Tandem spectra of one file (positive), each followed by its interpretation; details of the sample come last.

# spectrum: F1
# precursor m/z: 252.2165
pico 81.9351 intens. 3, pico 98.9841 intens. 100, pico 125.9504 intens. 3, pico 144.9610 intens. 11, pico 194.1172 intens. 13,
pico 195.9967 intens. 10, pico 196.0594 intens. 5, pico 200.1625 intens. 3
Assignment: Not annotated.

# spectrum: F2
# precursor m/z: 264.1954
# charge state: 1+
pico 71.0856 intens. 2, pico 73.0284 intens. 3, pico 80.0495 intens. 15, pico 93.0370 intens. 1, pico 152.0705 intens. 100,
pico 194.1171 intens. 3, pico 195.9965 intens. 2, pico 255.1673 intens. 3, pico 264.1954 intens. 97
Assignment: Composition C16H26NO2+; not identified further.
Peak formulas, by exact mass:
264.1954 = C16H26NO2+ precursor
152.0705 = C8H10NO2+
80.0495 = C5H6N+

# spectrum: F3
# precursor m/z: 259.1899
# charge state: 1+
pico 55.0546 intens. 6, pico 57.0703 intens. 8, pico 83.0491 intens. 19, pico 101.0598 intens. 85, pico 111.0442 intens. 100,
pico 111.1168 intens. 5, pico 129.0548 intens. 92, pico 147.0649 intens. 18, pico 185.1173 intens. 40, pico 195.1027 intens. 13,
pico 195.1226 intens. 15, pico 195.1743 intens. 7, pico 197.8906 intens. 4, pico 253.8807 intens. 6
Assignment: C14H26O4, seen as [M+H]+. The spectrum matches dibutyladipate, CCCCOC(=O)CCCCC(=O)OCCCC (MSI level 2). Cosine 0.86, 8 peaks.
Peak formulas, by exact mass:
185.1173 = C10H17O3+
147.0649 = C6H11O4+
129.0548 = C6H9O3+
111.0442 = C6H7O2+
101.0598 = C5H9O2+
83.0491 = C5H7O+
57.0703 = C4H9+
55.0546 = C4H7+

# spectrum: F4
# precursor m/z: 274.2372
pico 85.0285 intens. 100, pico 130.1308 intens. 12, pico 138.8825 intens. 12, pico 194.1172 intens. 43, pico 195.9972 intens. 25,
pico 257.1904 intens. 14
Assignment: No confident match or formula.

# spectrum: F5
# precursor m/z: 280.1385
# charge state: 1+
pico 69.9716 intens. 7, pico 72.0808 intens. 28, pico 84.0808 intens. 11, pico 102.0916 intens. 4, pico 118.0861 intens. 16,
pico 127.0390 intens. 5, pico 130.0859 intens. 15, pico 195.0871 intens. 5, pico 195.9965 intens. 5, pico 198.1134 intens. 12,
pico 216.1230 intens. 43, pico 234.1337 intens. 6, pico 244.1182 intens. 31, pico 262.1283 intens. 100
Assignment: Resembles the [M+H]+ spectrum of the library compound (CC(C)(C)C(N)C(=O)OCC(=O)C(O)C(O)C(O)CO, m/z 294.1547); the precursor differs by -CH2. Formula C11H21NO7, [M+H]+. The scaffold is a hypothesis.
Peak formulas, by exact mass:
262.1283 = C11H20NO6+
244.1182 = C11H18NO5+
234.1337 = C10H20NO5+
216.1230 = C10H18NO4+
198.1134 = C10H16NO3+
130.0859 = C6H12NO2+
118.0861 = C5H12NO2+
102.0916 = C5H12NO+
84.0808 = C5H10N+
72.0808 = C4H10N+

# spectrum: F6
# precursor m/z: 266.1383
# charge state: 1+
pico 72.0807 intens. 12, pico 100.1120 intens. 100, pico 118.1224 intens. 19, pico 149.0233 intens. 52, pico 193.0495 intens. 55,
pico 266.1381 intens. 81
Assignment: Composition C14H20NO4+; not identified further.
Peak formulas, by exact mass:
266.1381 = C14H20NO4+ precursor
193.0495 = C10H9O4+
149.0233 = C8H5O3+
118.1224 = C6H16NO+
100.1120 = C6H14N+
72.0807 = C4H10N+

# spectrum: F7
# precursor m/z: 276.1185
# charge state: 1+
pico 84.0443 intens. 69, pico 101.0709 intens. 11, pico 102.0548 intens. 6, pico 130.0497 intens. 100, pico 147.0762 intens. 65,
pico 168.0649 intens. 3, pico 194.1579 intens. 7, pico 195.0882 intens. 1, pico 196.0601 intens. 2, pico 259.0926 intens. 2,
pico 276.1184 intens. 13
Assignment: Composition C10H18N3O6+; not identified further. Likely class: Carboxylic acids and derivatives.
Peak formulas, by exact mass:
276.1184 = C10H18N3O6+ precursor
147.0762 = C5H11N2O3+
130.0497 = C5H8NO3+
102.0548 = C4H8NO2+
101.0709 = C4H9N2O+
84.0443 = C4H6NO+

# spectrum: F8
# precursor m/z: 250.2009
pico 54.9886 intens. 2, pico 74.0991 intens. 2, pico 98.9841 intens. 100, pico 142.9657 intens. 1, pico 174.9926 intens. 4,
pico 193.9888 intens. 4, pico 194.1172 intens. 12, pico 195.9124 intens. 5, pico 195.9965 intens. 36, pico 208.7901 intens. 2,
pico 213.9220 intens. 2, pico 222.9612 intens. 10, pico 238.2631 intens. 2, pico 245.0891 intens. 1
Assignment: Unassigned.

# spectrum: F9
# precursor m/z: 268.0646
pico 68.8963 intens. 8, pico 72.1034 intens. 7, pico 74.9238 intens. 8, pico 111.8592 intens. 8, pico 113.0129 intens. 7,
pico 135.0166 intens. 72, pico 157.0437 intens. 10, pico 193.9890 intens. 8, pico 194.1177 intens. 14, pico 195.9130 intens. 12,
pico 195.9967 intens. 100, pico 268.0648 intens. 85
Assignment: Not annotated.

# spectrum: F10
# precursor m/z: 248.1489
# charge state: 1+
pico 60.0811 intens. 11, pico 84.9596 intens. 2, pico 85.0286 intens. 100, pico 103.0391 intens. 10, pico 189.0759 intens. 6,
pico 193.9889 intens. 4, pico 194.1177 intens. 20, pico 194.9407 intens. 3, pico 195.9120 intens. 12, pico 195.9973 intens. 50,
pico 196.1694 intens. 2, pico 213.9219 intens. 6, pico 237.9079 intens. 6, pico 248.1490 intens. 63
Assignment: Level 3: CAR 4:0;O | C11H21NO5 | [M+H]+.
Peak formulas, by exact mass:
248.1490 = C11H22NO5+ precursor
194.1177 = C11H16NO2+
189.0759 = C8H13O5+
103.0391 = C4H7O3+
85.0286 = C4H5O2+
60.0811 = C3H10N+

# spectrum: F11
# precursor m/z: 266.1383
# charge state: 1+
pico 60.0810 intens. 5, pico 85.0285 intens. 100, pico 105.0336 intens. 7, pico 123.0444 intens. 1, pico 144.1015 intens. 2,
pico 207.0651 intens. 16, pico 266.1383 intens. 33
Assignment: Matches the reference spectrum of Benzoyl-carnitine. Formula C14H20NO4, ion [M]+, structure c1(C(=O)OC(CC(=O)O)C[N+](C)(C)C)ccccc1. Isomers are not excluded. Belongs to Benzenoids > Benzene and substituted derivatives. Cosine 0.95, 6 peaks.
Peak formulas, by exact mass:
266.1383 = C14H20NO4+ precursor
207.0651 = C11H11O4+
144.1015 = C7H14NO2+
123.0444 = C7H7O2+
105.0336 = C7H5O+ benzoyl
85.0285 = C4H5O2+ acylcarnitine marker
60.0810 = C3H10N+ protonated trimethylamine

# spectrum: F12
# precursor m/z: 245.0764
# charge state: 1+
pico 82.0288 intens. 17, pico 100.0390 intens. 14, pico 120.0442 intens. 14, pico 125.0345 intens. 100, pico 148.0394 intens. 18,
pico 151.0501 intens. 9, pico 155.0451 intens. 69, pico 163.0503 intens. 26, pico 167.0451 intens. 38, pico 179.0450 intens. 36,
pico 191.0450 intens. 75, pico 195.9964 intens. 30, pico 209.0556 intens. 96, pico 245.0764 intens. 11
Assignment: Level 2: Pseudouridine | C9H12N2O6 | [M+H]+ | OCC1OC(c2cnc(O)nc2O)C(O)C1O.
Peak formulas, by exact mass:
245.0764 = C9H13N2O6+ precursor
209.0556 = C9H9N2O4+
191.0450 = C9H7N2O3+
179.0450 = C8H7N2O3+
167.0451 = C7H7N2O3+
163.0503 = C8H7N2O2+
155.0451 = C6H7N2O3+
151.0501 = C7H7N2O2+
148.0394 = C8H6NO2+
125.0345 = C5H5N2O2+
120.0442 = C7H6NO+
100.0390 = C4H6NO2+
82.0288 = C4H4NO+

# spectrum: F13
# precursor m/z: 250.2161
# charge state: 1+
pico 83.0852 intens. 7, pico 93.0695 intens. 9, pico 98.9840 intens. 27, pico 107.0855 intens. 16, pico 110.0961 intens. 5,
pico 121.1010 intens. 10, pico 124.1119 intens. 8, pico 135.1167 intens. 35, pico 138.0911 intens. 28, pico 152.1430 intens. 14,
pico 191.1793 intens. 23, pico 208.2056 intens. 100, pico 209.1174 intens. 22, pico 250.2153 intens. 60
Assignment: Composition C16H28NO+; not identified further.
Peak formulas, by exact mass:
250.2153 = C16H28NO+ precursor
208.2056 = C14H26N+
191.1793 = C14H23+
152.1430 = C10H18N+
138.0911 = C8H12NO+
135.1167 = C10H15+
124.1119 = C8H14N+
121.1010 = C9H13+
110.0961 = C7H12N+
107.0855 = C8H11+
93.0695 = C7H9+
83.0852 = C6H11+

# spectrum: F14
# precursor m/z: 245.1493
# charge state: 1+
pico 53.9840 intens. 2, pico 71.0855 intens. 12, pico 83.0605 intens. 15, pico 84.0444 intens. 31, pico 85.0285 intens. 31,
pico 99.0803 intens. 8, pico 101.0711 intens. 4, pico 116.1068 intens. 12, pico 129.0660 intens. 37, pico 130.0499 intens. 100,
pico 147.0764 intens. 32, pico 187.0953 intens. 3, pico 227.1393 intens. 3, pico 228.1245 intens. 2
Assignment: [M+H]+ of C11H20N2O4; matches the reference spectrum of CCCCCC(=O)NC(CCC(N)=O)C(=O)O. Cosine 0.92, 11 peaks.
Peak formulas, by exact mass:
227.1393 = C11H19N2O3+
147.0764 = C5H11N2O3+
130.0499 = C5H8NO3+
129.0660 = C5H9N2O2+
116.1068 = C6H14NO+
101.0711 = C4H9N2O+
99.0803 = C6H11O+
84.0444 = C4H6NO+
83.0605 = C4H7N2+
71.0855 = C5H11+

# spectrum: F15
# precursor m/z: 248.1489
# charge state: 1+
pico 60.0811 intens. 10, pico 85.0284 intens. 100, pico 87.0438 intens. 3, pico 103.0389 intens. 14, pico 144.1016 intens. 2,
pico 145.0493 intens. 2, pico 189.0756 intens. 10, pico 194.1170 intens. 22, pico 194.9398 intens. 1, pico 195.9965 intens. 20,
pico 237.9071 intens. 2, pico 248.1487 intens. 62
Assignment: CAR 4:0;O, C11H21NO5, [M+H]+; acylcarnitine by its class-specific fragments.
Peak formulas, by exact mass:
248.1487 = C11H22NO5+ precursor
194.1170 = C11H16NO2+
189.0756 = C8H13O5+
103.0389 = C4H7O3+
85.0284 = C4H5O2+
60.0811 = C3H10N+

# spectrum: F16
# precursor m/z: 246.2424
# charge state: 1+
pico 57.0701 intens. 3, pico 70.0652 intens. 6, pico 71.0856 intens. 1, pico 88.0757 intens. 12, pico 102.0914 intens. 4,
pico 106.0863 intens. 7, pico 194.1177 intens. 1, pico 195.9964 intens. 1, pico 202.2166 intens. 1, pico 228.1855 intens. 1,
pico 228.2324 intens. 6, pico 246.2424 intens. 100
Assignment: Composition C14H32NO2+; not identified further.
Peak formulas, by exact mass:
246.2424 = C14H32NO2+ precursor
228.2324 = C14H30NO+
202.2166 = C12H28NO+
71.0856 = C5H11+
57.0701 = C4H9+

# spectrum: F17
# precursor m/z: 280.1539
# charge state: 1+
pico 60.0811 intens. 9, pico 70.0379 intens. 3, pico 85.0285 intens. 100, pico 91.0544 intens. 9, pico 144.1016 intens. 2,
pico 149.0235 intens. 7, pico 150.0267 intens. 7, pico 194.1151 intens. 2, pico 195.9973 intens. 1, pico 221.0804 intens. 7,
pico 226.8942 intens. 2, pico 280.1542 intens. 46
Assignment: C15H22NO4, seen as [M]+. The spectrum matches Phenylacetyl-carnitine, C[N+](C)(C)CC(CC(=O)O)OC(=O)Cc1ccccc1 (MSI level 2). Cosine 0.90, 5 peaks.
Peak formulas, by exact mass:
280.1542 = C15H22NO4+ precursor
221.0804 = C12H13O4+
144.1016 = C7H14NO2+
91.0544 = C7H7+ benzyl/tropylium
85.0285 = C4H5O2+ acylcarnitine marker
60.0811 = C3H10N+ protonated trimethylamine

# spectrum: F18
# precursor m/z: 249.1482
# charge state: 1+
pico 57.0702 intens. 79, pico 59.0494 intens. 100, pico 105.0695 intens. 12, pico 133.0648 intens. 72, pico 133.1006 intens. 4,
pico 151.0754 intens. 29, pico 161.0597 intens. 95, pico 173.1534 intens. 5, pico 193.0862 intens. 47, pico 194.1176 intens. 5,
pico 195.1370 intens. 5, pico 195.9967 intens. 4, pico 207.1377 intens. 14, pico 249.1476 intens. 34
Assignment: Composition C15H21O3+; not identified further.
Peak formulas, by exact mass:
249.1476 = C15H21O3+ precursor
207.1377 = C13H19O2+
195.1370 = C12H19O2+
193.0862 = C11H13O3+
161.0597 = C10H9O2+
151.0754 = C9H11O2+
133.0648 = C9H9O+
105.0695 = C8H9+
59.0494 = C3H7O+
57.0702 = C4H9+

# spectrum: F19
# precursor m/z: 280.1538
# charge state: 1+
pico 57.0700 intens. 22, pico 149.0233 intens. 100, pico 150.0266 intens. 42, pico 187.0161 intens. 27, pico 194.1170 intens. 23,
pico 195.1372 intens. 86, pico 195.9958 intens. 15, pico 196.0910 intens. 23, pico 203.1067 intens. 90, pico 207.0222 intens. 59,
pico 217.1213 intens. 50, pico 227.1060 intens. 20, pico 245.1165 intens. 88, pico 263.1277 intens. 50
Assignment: Composition C15H22NO4+; not identified further.
Peak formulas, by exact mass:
263.1277 = C15H19O4+
245.1165 = C15H17O3+
227.1060 = C15H15O2+
217.1213 = C14H17O2+
203.1067 = C13H15O2+
195.1372 = C12H19O2+
194.1170 = C11H16NO2+
149.0233 = C8H5O3+
57.0700 = C4H9+

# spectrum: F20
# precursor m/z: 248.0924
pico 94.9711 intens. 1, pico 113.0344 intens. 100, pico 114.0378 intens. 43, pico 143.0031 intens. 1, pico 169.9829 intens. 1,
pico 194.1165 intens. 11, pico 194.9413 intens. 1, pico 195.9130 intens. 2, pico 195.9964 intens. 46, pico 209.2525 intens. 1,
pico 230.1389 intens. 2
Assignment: No confident match or formula.

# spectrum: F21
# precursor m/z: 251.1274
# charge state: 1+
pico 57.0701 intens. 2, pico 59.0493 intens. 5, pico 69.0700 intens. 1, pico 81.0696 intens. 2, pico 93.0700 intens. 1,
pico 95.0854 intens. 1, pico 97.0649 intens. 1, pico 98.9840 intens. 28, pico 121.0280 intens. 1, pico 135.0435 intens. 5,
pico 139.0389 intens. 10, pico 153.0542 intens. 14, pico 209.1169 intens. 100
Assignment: Composition C14H19O4+; not identified further.
Candidates, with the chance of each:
CCCCCc1oc(CCC(=O)O)c(C(=O)O)c1C as [M+H-H2O]+, p=0.12
(7-methoxy-2,2-dimethyl-3,4-dihydrochromen-6-yl) acetate, COc1cc2c(cc1OC(C)=O)CCC(C)(C)O2 as [M+H]+, p=0.10
other, p=0.78
Peak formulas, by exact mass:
209.1169 = C12H17O3+
153.0542 = C8H9O3+
139.0389 = C7H7O3+
135.0435 = C8H7O2+
59.0493 = C3H7O+

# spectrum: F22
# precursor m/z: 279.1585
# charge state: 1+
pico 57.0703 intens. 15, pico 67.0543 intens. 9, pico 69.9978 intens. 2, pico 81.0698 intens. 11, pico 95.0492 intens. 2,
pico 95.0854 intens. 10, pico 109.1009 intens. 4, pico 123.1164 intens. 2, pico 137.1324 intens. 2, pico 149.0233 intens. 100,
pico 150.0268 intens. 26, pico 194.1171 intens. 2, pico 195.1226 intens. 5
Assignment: Formula C16H22O4, ion [M+H]+. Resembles Dibutyl phthalate (CCCCOC(=O)c1ccccc1C(=O)OCCCC) but not peak for peak; possibly an isomer. The spectrum does not separate it from Diisobutyl phthalate (CC(C)COC(=O)c1ccccc1C(=O)OCC(C)C). Belongs to Benzene and substituted derivatives. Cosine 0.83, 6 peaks.
Peak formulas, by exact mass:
149.0233 = C8H5O3+
123.1164 = C9H15+
109.1009 = C8H13+
95.0854 = C7H11+
81.0698 = C6H9+
67.0543 = C5H7+
57.0703 = C4H9+

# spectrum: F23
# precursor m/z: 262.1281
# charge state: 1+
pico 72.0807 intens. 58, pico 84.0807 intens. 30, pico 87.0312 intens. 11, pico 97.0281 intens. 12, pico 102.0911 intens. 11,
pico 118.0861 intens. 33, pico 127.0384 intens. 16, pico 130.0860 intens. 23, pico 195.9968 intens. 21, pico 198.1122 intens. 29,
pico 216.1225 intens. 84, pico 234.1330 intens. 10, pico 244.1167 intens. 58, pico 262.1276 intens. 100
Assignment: Composition C11H20NO6+; not identified further. Likely class: Carboxylic acids and derivatives.
Candidates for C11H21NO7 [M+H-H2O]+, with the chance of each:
N-(1-Deoxy-1-fructosyl)valine, CC(C)C(NCC1(O)OC(CO)C(O)C1O)C(=O)O, p=0.15
CC(C)C(NCC(=O)C(O)C(O)C(O)CO)C(=O)O, p=0.10
N-(1-deoxy-fructopyranos-1-yl)-valine betaine, CC(C)C(NCC1(O)OCC(O)C(O)C1O)C(=O)O, p=0.04
other, p=0.71
Peak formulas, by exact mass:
262.1276 = C11H20NO6+ precursor
234.1330 = C10H20NO5+
216.1225 = C10H18NO4+
198.1122 = C10H16NO3+
130.0860 = C6H12NO2+
127.0384 = C6H7O3+
118.0861 = C5H12NO2+
102.0911 = C5H12NO+
97.0281 = C5H5O2+
84.0807 = C5H10N+
72.0807 = C4H10N+

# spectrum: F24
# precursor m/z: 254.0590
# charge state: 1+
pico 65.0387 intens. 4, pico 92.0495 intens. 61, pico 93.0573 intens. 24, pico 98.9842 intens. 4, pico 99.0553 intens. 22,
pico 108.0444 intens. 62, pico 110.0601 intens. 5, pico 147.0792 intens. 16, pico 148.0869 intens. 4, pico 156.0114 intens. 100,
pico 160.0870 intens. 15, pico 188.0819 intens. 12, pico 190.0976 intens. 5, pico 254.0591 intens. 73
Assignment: C10H12N3O3S+; most likely C10H11N3O3S as [M+H]+. No structure assigned.
Peak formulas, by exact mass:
254.0591 = C10H12N3O3S+ precursor
190.0976 = C10H12N3O+
188.0819 = C10H10N3O+
160.0870 = C9H10N3+
156.0114 = C6H6NO2S+
148.0869 = C8H10N3+
147.0792 = C8H9N3+•
110.0601 = C6H8NO+
108.0444 = C6H6NO+
99.0553 = C4H7N2O+
93.0573 = C6H7N+•
92.0495 = C6H6N+
65.0387 = C5H5+

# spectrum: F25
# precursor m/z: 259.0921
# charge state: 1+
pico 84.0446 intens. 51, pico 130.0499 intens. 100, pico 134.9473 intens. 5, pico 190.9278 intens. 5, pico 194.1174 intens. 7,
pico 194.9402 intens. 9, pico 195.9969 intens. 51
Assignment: Composition C10H15N2O6+; not identified further. Likely class: Carboxylic acids and derivatives.
Peak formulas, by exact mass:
130.0499 = C5H8NO3+
84.0446 = C4H6NO+

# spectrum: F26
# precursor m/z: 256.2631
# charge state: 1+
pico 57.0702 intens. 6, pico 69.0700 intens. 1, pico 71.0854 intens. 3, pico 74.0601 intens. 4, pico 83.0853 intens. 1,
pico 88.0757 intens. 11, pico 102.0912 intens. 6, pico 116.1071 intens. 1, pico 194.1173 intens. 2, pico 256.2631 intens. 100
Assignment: C16H33NO, seen as [M+H]+. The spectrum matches Palmitamide, CCCCCCCCCCCCCCCC(N)=O (MSI level 2). Chain, branch and double-bond positions are not determined. Compound class: Lipids and lipid-like molecules > Fatty Acyls. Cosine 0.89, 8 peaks.
Peak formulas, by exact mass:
256.2631 = C16H34NO+ precursor
116.1071 = C6H14NO+
102.0912 = C5H12NO+
88.0757 = C4H10NO+
83.0853 = C6H11+
74.0601 = C3H8NO+
71.0854 = C5H11+
69.0700 = C5H9+
57.0702 = C4H9+

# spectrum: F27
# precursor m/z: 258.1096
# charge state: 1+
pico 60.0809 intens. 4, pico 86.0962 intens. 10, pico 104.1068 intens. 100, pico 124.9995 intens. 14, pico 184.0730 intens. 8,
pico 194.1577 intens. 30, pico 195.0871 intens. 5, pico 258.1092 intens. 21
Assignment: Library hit: Glycero-3-phosphocholine; C8H21NO6P; [M]+; C[N+](C)(C)CCOP(=O)(O)OCC(O)CO. (Lipids and lipid-like molecules / Glycerophospholipids). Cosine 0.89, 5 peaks.
Peak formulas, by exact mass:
258.1092 = C8H21NO6P+ precursor
184.0730 = C5H15NO4P+
124.9995 = C2H6O4P+
104.1068 = C5H14NO+
86.0962 = C5H12N+
60.0809 = C3H10N+

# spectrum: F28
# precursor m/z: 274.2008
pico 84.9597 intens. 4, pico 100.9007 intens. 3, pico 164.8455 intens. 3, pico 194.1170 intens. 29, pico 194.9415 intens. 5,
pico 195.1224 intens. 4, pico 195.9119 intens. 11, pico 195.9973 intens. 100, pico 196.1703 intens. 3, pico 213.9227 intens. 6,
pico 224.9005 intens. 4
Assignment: No confident match or formula.

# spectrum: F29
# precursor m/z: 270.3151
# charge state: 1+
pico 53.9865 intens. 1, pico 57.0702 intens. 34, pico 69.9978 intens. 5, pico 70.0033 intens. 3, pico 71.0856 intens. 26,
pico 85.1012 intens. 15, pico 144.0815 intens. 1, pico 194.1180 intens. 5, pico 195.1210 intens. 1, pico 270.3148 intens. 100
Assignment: Composition C18H40N+; not identified further. Likely class: Organonitrogen compounds.
Peak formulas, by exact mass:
270.3148 = C18H40N+ precursor
85.1012 = C6H13+
71.0856 = C5H11+
57.0702 = C4H9+

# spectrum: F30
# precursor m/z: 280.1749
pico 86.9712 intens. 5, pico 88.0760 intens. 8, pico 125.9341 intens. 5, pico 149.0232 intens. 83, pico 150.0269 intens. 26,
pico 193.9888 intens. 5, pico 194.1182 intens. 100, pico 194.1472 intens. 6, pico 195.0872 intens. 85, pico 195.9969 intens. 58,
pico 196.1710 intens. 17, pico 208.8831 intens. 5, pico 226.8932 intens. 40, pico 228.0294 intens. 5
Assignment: No annotation.
